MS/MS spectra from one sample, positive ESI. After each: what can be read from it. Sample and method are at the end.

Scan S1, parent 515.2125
(102.060 2), (104.111 61), (125.004 4), (170.091 2), (184.076 22) [C12H10NO+], (220.962 2), (221.021 20), (226.118 3), (234.092 2), (236.980 2), (240.087 3), (258.064 7) [C7H18NO5P2+], (258.108 100) [C8H21NO6P+], (259.113 9), (260.109 2), (280.093 12) [C10H19NO6P+], (296.072 3), (297.072 2)
Interpretation: Composition C16H41N2O12P2+; not identified further. Class: Glycerophospholipids. It comes off at 0.3 min.

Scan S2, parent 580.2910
(137.047 11), (148.007 48) [C4H6NO3S+], (184.072 24) [C10H11NNaO+], (227.143 21), (229.158 14), (258.109 16) [C13H17NNaO3+], (337.258 11), (395.251 16), (437.264 21), (455.274 100) [C26H40NaO5+ (loss of C2H7NO3S)], (456.274 21), (457.288 11) [C26H42NaO5+ (loss of C2H5NO3S)], (484.249 37), (502.259 21), (503.259 20), (520.272 14), (538.245 41) [C25H41NNaO8S+ (loss of C3H6)], (580.290 34) [precursor]
Interpretation: C28H47NNaO8S+; most likely C28H47NO8S as [M+Na]+. No structure assigned. Class: Steroids and steroid derivatives. It comes off at 4.7 min.
Possible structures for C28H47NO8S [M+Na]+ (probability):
14% CC(=O)OC1CCC2(C)C(C1)CC(O)C1C2CC(O)C2(C)C(C(C)CCC(=O)NCCS(=O)(=O)O)CCC12 (in silico)
5% CC(=O)OC1CC2CC(O)CCC2(C)C2CC(O)C3(C)C(C(C)CCC(=O)NCCS(=O)(=O)O)CCC3C12 (in silico)
81% other

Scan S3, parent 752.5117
(126.025 11), (184.073 6), (208.066 14), (209.134 6), (227.140 14), (319.240 18) [C24H31+], (335.238 9), (337.251 45) [C24H33O+], (338.254 12), (352.152 5) [C21H22NO4+], (379.280 8) [C23H39O4+], (393.299 7) [C24H41O4+], (462.264 100), (463.270 28), (464.268 10), (480.275 7) [C26H42NO5S+], (749.465 9), (750.469 7)
Interpretation: Formula only (level 4): C42H73NO8S, [M+H]+. It comes off at 7.5 min.

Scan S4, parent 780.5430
(126.025 13), (184.072 4), (208.064 11) [C7H14NO4S+], (209.132 8) [C16H17+], (213.166 7) [C13H25S+], (227.143 17) [C16H19O+], (227.180 7) [C17H23+], (241.197 3), (319.241 19) [C24H31+], (320.243 4), (337.250 54) [C24H33O+], (338.252 16), (352.157 3), (462.264 100), (463.269 27), (464.268 10), (480.282 6), (777.485 4)
Interpretation: C44H78NO8S+; most likely C44H77NO8S as [M+H]+. No structure assigned. It comes off at 7.9 min.
Possible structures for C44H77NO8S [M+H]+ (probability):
18% CCCCCCCCC=CCCCCCCCC(=O)OC1CCC2(C)C(C1)CC(O)C1C2CC(O)C2(C)C(C(C)CCC(=O)NCCS(=O)(=O)O)CCC12 (in silico)
4% CCCCCCCCC=CCCCCCCCC(=O)OC1CC2CC(O)CCC2(C)C2CC(O)C3(C)C(C(C)CCC(=O)NCCS(=O)(=O)O)CCC3C12 (in silico)
78% other

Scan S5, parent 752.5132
(126.024 14), (159.117 4) [C12H15+], (199.149 8) [C15H19+], (208.064 14) [C7H14NO4S+], (209.133 13) [C16H17+], (211.150 4) [C13H23S+], (213.165 8) [C16H21+], (227.144 24) [C16H19O+], (227.180 8) [C17H23+], (241.194 4), (319.240 24) [C24H31+], (320.243 6), (337.251 65) [C24H33O+], (338.254 16), (352.158 5) [C18H26NO4S+], (462.266 100) [C26H40NO4S+], (463.269 32), (464.266 8)
Interpretation: Formula only (level 4): C42H73NO8S, [M+H]+. It comes off at 8.6 min.

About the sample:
Source given for the study: animalia
MS platform: maXis
Preparation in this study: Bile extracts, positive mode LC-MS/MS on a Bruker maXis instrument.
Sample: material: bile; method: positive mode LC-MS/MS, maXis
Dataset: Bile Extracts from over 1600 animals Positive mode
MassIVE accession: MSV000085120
